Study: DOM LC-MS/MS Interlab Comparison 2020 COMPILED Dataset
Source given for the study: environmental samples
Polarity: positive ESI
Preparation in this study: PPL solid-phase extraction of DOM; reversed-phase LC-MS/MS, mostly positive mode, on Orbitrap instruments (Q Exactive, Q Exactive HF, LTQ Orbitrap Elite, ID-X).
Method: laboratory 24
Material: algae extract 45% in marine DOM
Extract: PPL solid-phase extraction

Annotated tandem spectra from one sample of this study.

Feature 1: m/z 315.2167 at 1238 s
283.1905/6 = C16H27O4+ loss of CH4O
269.1750/100 = C15H25O4+ loss of C2H6O
255.1957/5 = C15H27O3+ loss of C2H4O2
251.1644/29 = C15H23O3+ loss of C2H8O2
233.1538/6 = C15H21O2+ loss of C2H10O3
223.1694/12 = C14H23O2+ loss of C3H8O3
205.1589/5 = C14H21O+
187.1482/6 = C14H19+
181.1589/39 = C12H21O+
163.1483/5 = C12H19+
125.0598/5 = C7H9O2+
121.1014/6 = C9H13+
113.0599/5 = C6H9O2+
Annotation?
Likely formula C17H30O5 ([M+H]+, ion C17H31O5+).

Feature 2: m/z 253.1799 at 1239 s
253.1810/51 = C15H25O3+ precursor
235.1697/40 = C15H23O2+ loss of H2O
221.1539/100 = C14H21O2+ loss of CH4O
203.1436/26 = C14H19O+ loss of CH6O2
193.1587/52 = C13H21O+ loss of C2H4O2
193.1225/25 = C12H17O2+ loss of C3H8O
179.1434/34 = C12H19O+ loss of C3H6O2
175.1483/57 = C13H19+ loss of C2H6O3
161.1326/45 = C12H17+ loss of C3H8O3
133.1014/27 = C10H13+
119.0858/24 = C9H11+
109.1014/31 = C8H13+
95.0857/26 = C7H11+
81.0700/26 = C6H9+
Which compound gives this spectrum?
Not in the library, but it fragments like Methyl jasmonate (CCC=CCC1C(=O)CCC1CC(=O)OC) offset by +28.0313 = +C2H4. So [M+H]+ of C15H24O3. The link is tentative.

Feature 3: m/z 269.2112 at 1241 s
251.2011/40 = C16H27O2+ loss of H2O
251.1648/36
237.1494/19
223.2061/18 = C15H27O+ loss of CH2O2
213.1125/27
209.1538/20 = C13H21O2+ loss of C3H8O
181.1589/100 = C12H21O+ loss of C4H8O2
177.1275/20
163.1481/19 = C12H19+
149.1326/17 = C11H17+
135.1171/23 = C10H15+
121.1013/23 = C9H13+
95.0856/21 = C7H11+
93.0701/17 = C7H9+
Which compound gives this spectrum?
Composition C16H29O3+; not identified further.

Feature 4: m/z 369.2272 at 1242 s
337.2013/39 = C19H29O5+ loss of CH4O
305.1757/28 = C18H25O4+ loss of C2H8O2
287.1652/15 = C18H23O3+ loss of C2H10O3
253.1439/92 = C14H21O4+
221.1175/40 = C13H17O3+
203.1281/85 = C10H19O4+
193.1228/58 = C12H17O2+
185.1178/14 = C10H17O3+
153.0912/100 = C9H13O2+
135.0807/15 = C9H11O+
125.0964/58 = C8H13O+
107.0857/24 = C8H11+
97.1014/36 = C7H13+
85.0648/33 = C5H9O+
Which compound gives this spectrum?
Composition C20H33O6+; not identified further.

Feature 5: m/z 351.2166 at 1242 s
351.2152/84 = C20H31O5+ precursor
319.1901/100 = C19H27O4+ loss of CH4O
319.1550/11
301.1803/13 = C19H25O3+ loss of CH6O2
287.1643/61 = C18H23O3+ loss of C2H8O2
273.1847/11 = C18H25O2+ loss of C2H6O3
269.1538/13 = C18H21O2+ loss of C2H10O3
259.1696/25 = C17H23O2+ loss of C3H8O3
241.1587/19 = C17H21O+
173.0966/11 = C12H13O+
145.1014/11 = C11H13+
135.0806/11 = C9H11O+
121.1015/10 = C9H13+
107.0856/12 = C8H11+
What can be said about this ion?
Likely formula C20H30O5 ([M+H]+, ion C20H31O5+).

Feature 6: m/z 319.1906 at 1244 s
319.1896/100 = C19H27O4+ precursor
301.2163/18
287.1643/63 = C18H23O3+ loss of CH4O
273.2216/18
269.1540/28 = C18H21O2+ loss of CH6O2
259.1694/36 = C17H23O2+ loss of C2H4O2
245.1534/15 = C16H21O2+ loss of C3H6O2
241.1588/25 = C17H21O+ loss of C2H6O3
219.1540/13
189.0913/16 = C12H13O2+
147.1172/13 = C11H15+
145.1013/16 = C11H13+
135.0807/16 = C9H11O+
119.0857/24 = C9H11+
What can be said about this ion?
Composition C19H27O4+; not identified further. Co-elutes with 5, which gives this ion as a fragment: possibly formed in the source.

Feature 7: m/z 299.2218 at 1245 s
281.2115/9 = C17H29O3+ loss of H2O
267.1957/100 = C16H27O3+ loss of CH4O
249.1852/43 = C16H25O2+ loss of CH6O2
221.1901/5 = C15H25O+ loss of C2H6O3
141.0912/5 = C8H13O2+
137.0963/10 = C9H13O+
123.0806/6 = C8H11O+
121.1012/4 = C9H13+
99.0806/6 = C6H11O+
95.0856/5 = C7H11+
85.0649/6 = C5H9O+
81.0700/6 = C6H9+
Which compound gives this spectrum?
Likely formula C17H30O4 ([M+H]+, ion C17H31O4+).

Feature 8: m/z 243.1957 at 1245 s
229.1801/100 = C13H25O3+ loss of CH2
211.1694/5 = C13H23O2+ loss of CH4O
193.1590/6 = C13H21O+ loss of CH6O2
183.1745/8 = C12H23O+ loss of C2H4O2
175.1483/22 = C13H19+ loss of CH8O3
165.1640/26 = C12H21+ loss of C2H6O3
147.1170/9 = C11H15+ loss of C3H12O3
135.1169/9
123.1170/9 = C9H15+
109.1013/30 = C8H13+
95.0856/33 = C7H11+
83.0856/16 = C6H11+
81.0700/14 = C6H9+
69.0700/5 = C5H9+
Best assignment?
Likely formula C14H26O3 ([M+H]+, ion C14H27O3+).
Structure candidates for C14H26O3 [M+H]+, most likely first: methyl 11-oxotridecanoate, CCC(=O)CCCCCCCCCC(=O)OC, p=0.14; none of these, p=0.86

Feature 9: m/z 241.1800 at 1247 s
223.1694/22 = C14H23O2+ loss of H2O
209.1539/100 = C13H21O2+ loss of CH4O
191.1432/41 = C13H19O+ loss of CH6O2
181.1586/36 = C12H21O+ loss of C2H4O2
173.1325/35
163.1481/39 = C12H19+ loss of C2H6O3
149.1325/38 = C11H17+ loss of C3H8O3
121.1014/32 = C9H13+
109.1013/29 = C8H13+
107.0856/31 = C8H11+
97.1014/21 = C7H13+
95.0856/31 = C7H11+
83.0856/21 = C6H11+
69.0701/21 = C5H9+
What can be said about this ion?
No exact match. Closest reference: Methyl jasmonate, CCC=CCC1C(=O)CCC1CC(=O)OC ([M+H]+ 225.1485), shifted by +16.0313 (+CH4). That gives C14H24O3 ([M+H]+). Treat the relationship as a lead only.

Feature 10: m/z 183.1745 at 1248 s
183.1747/23 = C12H23O+ precursor
165.1640/40 = C12H21+ loss of H2O
165.1275/15
147.1171/14
123.1170/41 = C9H15+ loss of C3H8O
123.0806/22
109.1013/89 = C8H13+ loss of C4H10O
105.0336/98
97.1014/13 = C7H13+ loss of C5H10O
95.0856/100 = C7H11+ loss of C5H12O
83.0856/52 = C6H11+
81.0700/58 = C6H9+
69.0700/27 = C5H9+
67.0544/17 = C5H7+
What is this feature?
Likely formula C12H22O ([M+H]+, ion C12H23O+).

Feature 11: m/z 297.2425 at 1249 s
297.2423/37 = C18H33O3+ precursor
279.2320/100 = C18H31O2+ loss of H2O
279.1965/16
265.1805/63
261.2214/19 = C18H29O+ loss of 2 H2O
247.1697/28
219.1752/23 = C15H23O+ loss of C3H10O2
149.1326/31 = C11H17+
137.0963/31 = C9H13O+
123.1169/26 = C9H15+
121.1013/27 = C9H13+
109.1013/57 = C8H13+
95.0856/29 = C7H11+
81.0700/18 = C6H9+
Best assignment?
Composition C18H33O3+; not identified further.

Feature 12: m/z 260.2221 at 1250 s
243.1956/14 = C14H27O3+ loss of NH3
229.1802/100 = C13H25O3+ loss of CH5N
211.1697/5 = C13H23O2+ loss of CH7NO
193.1591/4 = C13H21O+ loss of CH9NO2
183.1744/4 = C12H23O+ loss of C2H7NO2
175.1487/8 = C13H19+ loss of CH11NO3
165.1642/14 = C12H21+ loss of C2H9NO3
135.1171/4 = C10H15+
109.1013/14 = C8H13+
95.0857/11 = C7H11+
83.0857/6 = C6H11+
81.0701/5 = C6H9+
What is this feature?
Composition C14H30NO3+; not identified further. Class: Fatty Acyls.

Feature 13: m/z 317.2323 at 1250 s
302.0427/13
285.2065/20 = C16H29O4+ loss of CH4O
268.1990/17
267.1958/32 = C16H27O3+ loss of CH6O2
235.1696/100 = C15H23O2+ loss of C2H10O3
222.1941/11
217.1588/19 = C15H21O+
207.1747/34 = C14H23O+
199.1483/13 = C15H19+
189.1639/40 = C14H21+
137.0962/11 = C9H13O+
133.1015/16 = C10H13+
121.1014/11 = C9H13+
109.1014/11 = C8H13+
Best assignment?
Likely formula C17H32O5 ([M+H]+, ion C17H33O5+).

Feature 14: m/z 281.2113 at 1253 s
281.2115/69 = C17H29O3+ precursor
267.1594/72
263.2009/28 = C17H27O2+ loss of H2O
249.1853/100 = C16H25O2+ loss of CH4O
249.1488/47
221.1538/32 = C14H21O2+ loss of C3H8O
203.1434/25 = C14H19O+ loss of C3H10O2
151.1120/76 = C10H15O+
147.1172/30 = C11H15+
137.0599/64 = C8H9O2+
135.1170/24 = C10H15+
107.0856/30 = C8H11+
95.0856/28 = C7H11+
93.0700/25 = C7H9+
Which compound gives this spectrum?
Composition C17H29O3+; not identified further.

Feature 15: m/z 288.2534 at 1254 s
271.2272/28 = C16H31O3+ loss of NH3
253.1803/24
235.2061/87 = C16H27O+ loss of 2 H2O + NH3
224.1727/69
217.1952/100 = C16H25+ loss of H9NO3
216.2143/27
151.1484/21 = C11H19+
151.1120/21 = C10H15O+
133.1014/21 = C10H13+
109.1013/22 = C8H13+
97.1013/22 = C7H13+
95.0856/26 = C7H11+
83.0855/26 = C6H11+
69.0701/23 = C5H9+
What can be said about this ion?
Likely formula C16H30O3 ([M+NH4]+, ion C16H34NO3+).

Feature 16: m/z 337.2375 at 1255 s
337.2358/15 = C20H33O4+ precursor
305.2115/16 = C19H29O3+ loss of CH4O
287.1641/4
273.1853/100 = C18H25O2+ loss of C2H8O2
255.1750/4 = C18H23O+ loss of C2H10O3
245.1904/13 = C17H25O+ loss of C3H8O3
173.1326/5 = C13H17+
171.1172/4 = C13H15+
161.0966/13 = C11H13O+
133.1013/9 = C10H13+
119.0858/15 = C9H11+
107.0856/4 = C8H11+
105.0701/4 = C8H9+
What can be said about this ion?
Composition C20H33O4+; not identified further.

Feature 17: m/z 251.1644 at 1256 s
251.1633/100 = C15H23O3+ precursor
223.0757/25
219.1382/41 = C14H19O2+ loss of CH4O
195.1018/15 = C11H15O3+ loss of C4H8
191.1435/17 = C13H19O+ loss of C2H4O2
173.1329/21 = C13H17+ loss of C2H6O3
167.0861/17 = C13H11+ loss of C2H12O3
135.1170/23 = C10H15+
121.1013/25 = C9H13+
109.1013/31 = C8H13+
107.0857/16 = C8H11+
95.0857/49 = C7H11+
81.0700/26 = C6H9+
59.0494/22 = C3H7O+
What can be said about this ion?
Composition C15H23O3+; not identified further.

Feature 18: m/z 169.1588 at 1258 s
169.1588/100 = C11H21O+ precursor
151.1119/9
133.1013/6
127.1119/14 = C8H15O+ loss of C3H6
123.1169/10 = C9H15+ loss of C2H6O
109.1013/19 = C8H13+ loss of C3H8O
109.0649/6
107.0856/15 = C8H11+ loss of C3H10O
95.0856/18 = C7H11+ loss of C4H10O
93.0699/7
81.0699/11 = C6H9+ loss of C5H12O
71.0492/19 = C4H7O+ loss of C7H14
67.0544/6 = C5H7+
57.0702/18 = C4H9+
Identity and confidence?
Composition C11H21O+; not identified further. May be an in-source fragment.

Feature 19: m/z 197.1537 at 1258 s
169.1588/100 = C11H21O+ loss of CO
127.1119/8 = C8H15O+ loss of C4H6O
109.1013/8 = C8H13+ loss of C4H8O2
95.0856/12 = C7H11+
81.0700/7 = C6H9+
71.0493/11 = C4H7O+
57.0702/10 = C4H9+
Best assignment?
Composition C12H21O2+; not identified further. May be an in-source fragment.

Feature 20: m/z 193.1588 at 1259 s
193.1589/100 = C13H21O+ precursor
175.1483/48 = C13H19+ loss of H2O
149.1326/10 = C11H17+ loss of C2H4O
137.0963/12 = C9H13O+ loss of C4H8
135.1169/26 = C10H15+ loss of C3H6O
133.1013/15 = C10H13+ loss of C3H8O
123.1169/17 = C9H15+ loss of C4H6O
119.0857/13 = C9H11+ loss of C4H10O
109.1013/14 = C8H13+ loss of C5H8O
109.0649/31 = C7H9O+ loss of C6H12
107.0856/12 = C8H11+ loss of C5H10O
95.0856/10 = C7H11+ loss of C6H10O
93.0700/12 = C7H9+
69.0700/8 = C5H9+
What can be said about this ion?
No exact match. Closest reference: 12-Hydroxy lauric acid, O=C(O)CCCCCCCCCCCO ([M+H-2H2O]+ 181.1587), shifted by +12.0000 (+C). Ion formula C13H21O+. The scaffold is a hypothesis.

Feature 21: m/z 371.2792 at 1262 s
355.0704/22
339.2536/21 = C20H35O4+ loss of CH4O
307.2270/100 = C19H31O3+ loss of C2H8O2
289.1794/11
285.0099/26
275.2007/25 = C18H27O2+ loss of C3H12O3
203.1279/14 = C10H19O4+
169.1223/11 = C10H17O2+
137.0963/29 = C9H13O+
125.0963/12 = C8H13O+
109.1013/19 = C8H13+
99.0805/39 = C6H11O+
91.0574/26
71.0857/23 = C5H11+
What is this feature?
Likely formula C21H38O5 ([M+H]+, ion C21H39O5+). Class: Fatty Acyls.

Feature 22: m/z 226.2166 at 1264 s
226.2168/100 = C14H28NO+ precursor
209.1903/35 = C14H25O+ loss of NH3
191.1797/42 = C14H23+ loss of H2O + NH3
149.1326/12 = C11H17+ loss of C3H11NO
135.1170/21
121.1013/15 = C9H13+
114.0916/14 = C6H12NO+
111.1170/16 = C8H15+
109.1014/13 = C8H13+
100.0757/10 = C5H10NO+
97.1013/24 = C7H13+
95.0856/14 = C7H11+
83.0856/23 = C6H11+
69.0700/27 = C5H9+
Which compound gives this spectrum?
Level 3: related to FA 18:1 amide, with -C4H8 (-56.0626 Da). Ion C14H28NO+, neutral C14H27NO. Reads as C4H8 fewer (shorter chain).

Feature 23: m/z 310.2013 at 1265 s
310.2053/8 = C17H28NO4+ precursor
278.2205/7
265.1801/100 = C16H25O3+ loss of CH3NO
264.2324/10
225.1122/13 = C12H17O4+ loss of C5H11N
222.1203/9
215.9249/19
209.1174/19 = C12H17O3+
191.1069/10 = C12H15O2+
149.0965/14 = C10H13O+
115.0392/7 = C5H7O3+
97.0649/27 = C6H9O+
69.0701/10 = C5H9+
57.0703/9 = C4H9+
What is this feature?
Composition C17H28NO4+; not identified further.

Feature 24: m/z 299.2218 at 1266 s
285.2067/10 = C16H29O4+ loss of CH2
281.2111/30 = C17H29O3+ loss of H2O
267.1957/50 = C16H27O3+ loss of CH4O
249.1852/98 = C16H25O2+ loss of CH6O2
221.1903/100 = C15H25O+ loss of C2H6O3
203.1797/30 = C15H23+ loss of C2H8O4
169.1222/11 = C10H17O2+
151.1120/18 = C10H15O+
133.1012/16 = C10H13+
113.0962/46 = C7H13O+
109.1013/13 = C8H13+
95.0856/15 = C7H11+
93.0700/16 = C7H9+
85.1013/16 = C6H13+
Best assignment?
Likely formula C17H30O4 ([M+H]+, ion C17H31O4+).

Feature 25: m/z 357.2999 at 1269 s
357.2993/88 = C21H41O4+ precursor
339.2895/86 = C21H39O3+ loss of H2O
265.2527/100 = C18H33O+ loss of C3H8O3
247.2421/41 = C18H31+
149.1328/24 = C11H17+
135.1169/34 = C10H15+
121.1012/35 = C9H13+
109.1014/43 = C8H13+
107.0857/25 = C8H11+
97.1014/40 = C7H13+
95.0856/60 = C7H11+
83.0856/40 = C6H11+
81.0701/34 = C6H9+
69.0701/33 = C5H9+
Annotation?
Likely formula C21H40O4 ([M+H]+, ion C21H41O4+). Class: Glycerolipids.

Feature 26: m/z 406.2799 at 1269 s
261.1700/14 = C13H25O5+
243.1594/30 = C13H23O4+
229.1440/29 = C12H21O4+
211.1330/62 = C12H19O3+
193.1225/9 = C12H17O2+
187.1328/12 = C10H19O3+
183.1385/14 = C11H19O2+
179.1068/100 = C11H15O2+
173.1173/28 = C9H17O3+
161.0960/24 = C11H13O+
157.1224/20 = C9H17O2+
151.1120/35 = C10H15O+
133.1014/52 = C10H13+
125.0962/18 = C8H13O+
Best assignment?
Likely formula C20H36O7 ([M+NH4]+, ion C20H40NO7+).

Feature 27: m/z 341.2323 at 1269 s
327.0447/9
291.1960/11 = C18H27O3+ loss of CH6O2
193.1223/7 = C12H17O2+
181.1228/14 = C11H17O2+
163.1120/16 = C11H15O+
145.1013/10 = C11H13+
135.1170/100 = C10H15+
121.1013/8 = C9H13+
119.0855/6 = C9H11+
111.0806/6 = C7H11O+
107.0855/16 = C8H11+
95.0855/7 = C7H11+
93.0700/20 = C7H9+
81.0700/7 = C6H9+
Annotation?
Best ion formula, uncertain: C19H33O5+.

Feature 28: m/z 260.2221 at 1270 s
243.1959/15 = C14H27O3+ loss of NH3
229.1801/100 = C13H25O3+ loss of CH5N
211.1694/19 = C13H23O2+ loss of CH7NO
193.1590/17 = C13H21O+ loss of CH9NO2
183.1745/9 = C12H23O+ loss of C2H7NO2
175.1481/16 = C13H19+ loss of CH11NO3
165.1639/32 = C12H21+ loss of C2H9NO3
147.1170/4 = C11H15+
133.1015/4 = C10H13+
109.1013/21 = C8H13+
95.0857/11 = C7H11+
85.0649/12 = C5H9O+
83.0857/7 = C6H11+
81.0701/4 = C6H9+
Identity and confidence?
Composition C14H30NO3+; not identified further. Class: Fatty Acyls.

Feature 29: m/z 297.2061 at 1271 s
297.2060/87 = C17H29O4+ precursor
265.1803/100 = C16H25O3+ loss of CH4O
247.1693/48 = C16H23O2+ loss of CH6O2
233.1538/60 = C15H21O2+ loss of C2H8O2
223.1693/64 = C14H23O2+ loss of C3H6O2
219.1749/38 = C15H23O+ loss of C2H6O3
195.1384/69 = C12H19O2+
149.0964/48 = C10H13O+
123.1169/43 = C9H15+
123.0806/41 = C8H11O+
109.1013/43 = C8H13+
109.0649/71 = C7H9O+
95.0856/66 = C7H11+
81.0700/63 = C6H9+
What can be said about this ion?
Composition C17H29O4+; not identified further.

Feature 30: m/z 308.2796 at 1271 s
291.2531/75 = C16H35O4+ loss of NH3
276.2049/7
229.2173/7 = C14H29O2+ loss of C2H9NO2
185.1902/4
151.0966/100 = C6H15O4+
141.1638/4 = C10H21+
133.0860/29
107.0706/5 = C4H11O3+
89.0598/92
85.1013/23 = C6H13+
71.0857/19 = C5H11+
57.0702/14 = C4H9+
Identity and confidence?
Likely formula C16H34O4 ([M+NH4]+, ion C16H38NO4+). Class: Organooxygen compounds.
Structure candidates for C16H34O4 [M+NH4]+, most likely first: 2-[2-(2-decoxyethoxy)ethoxy]ethanol, CCCCCCCCCCOCCOCCOCCO, p=0.49; 2-[2-[2-(8-methylnonoxy)ethoxy]ethoxy]ethanol, CC(C)CCCCCCCOCCOCCOCCO, p=0.14; 2-[2-[2-(3-methylnonoxy)ethoxy]ethoxy]ethanol, CCCCCCC(C)CCOCCOCCOCCO, p=0.06; 2-[2-[2-(7-methylnonoxy)ethoxy]ethoxy]ethanol, CCC(C)CCCCCCOCCOCCOCCO, p=0.04; none of these, p=0.27

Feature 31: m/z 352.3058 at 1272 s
335.2792/100 = C18H39O5+ loss of NH3
320.1410/5
229.2162/8
216.8371/14
195.1230/45 = C8H19O5+
177.1122/15
151.0968/5 = C6H15O4+
138.0497/19
133.0860/43
107.0703/10 = C4H11O3+
89.0598/78
85.1012/17 = C6H13+
71.0856/12 = C5H11+
57.0701/15 = C4H9+
Best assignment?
Likely formula C18H38O5 ([M+NH4]+, ion C18H42NO5+).
Structure candidates for C18H38O5 [M+NH4]+, most likely first: 2-[2-[2-(2-decoxyethoxy)ethoxy]ethoxy]ethanol, CCCCCCCCCCOCCOCCOCCOCCO, p=0.37; 2-[2-[2-[2-(8-methylnonoxy)ethoxy]ethoxy]ethoxy]ethanol, CC(C)CCCCCCCOCCOCCOCCOCCO, p=0.05; none of these, p=0.58

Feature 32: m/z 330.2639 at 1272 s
281.2115/77 = C17H29O3+ loss of CH7NO
263.2010/100 = C17H27O2+ loss of CH9NO2
252.2043/89
249.1850/92 = C16H25O2+ loss of C2H11NO2
231.1745/52 = C16H23O+ loss of C2H13NO3
220.1779/37
213.1633/29 = C16H21+
202.1673/39
159.1170/27 = C12H15+
139.0756/20 = C8H11O2+
135.1171/26 = C10H15+
121.1013/22 = C9H13+
95.0856/32 = C7H11+
81.0700/31 = C6H9+
Best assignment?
Likely formula C18H32O4 ([M+NH4]+, ion C18H36NO4+).

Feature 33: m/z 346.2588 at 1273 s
297.2062/26 = C17H29O4+ loss of CH7NO
283.1910/12 = C16H27O4+ loss of C2H9NO
265.1803/18 = C16H25O3+ loss of C2H11NO2
251.2008/100 = C16H27O2+ loss of C2H9NO3
247.1696/13 = C16H23O2+ loss of C2H13NO3
221.1903/16 = C15H25O+
219.1746/31 = C15H23O+
203.1798/15 = C15H23+
201.1640/37 = C15H21+
135.1170/15 = C10H15+
121.1013/14 = C9H13+
109.1013/11 = C8H13+
95.0856/17 = C7H11+
81.0700/11 = C6H9+
What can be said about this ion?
Composition C18H36NO5+; not identified further.
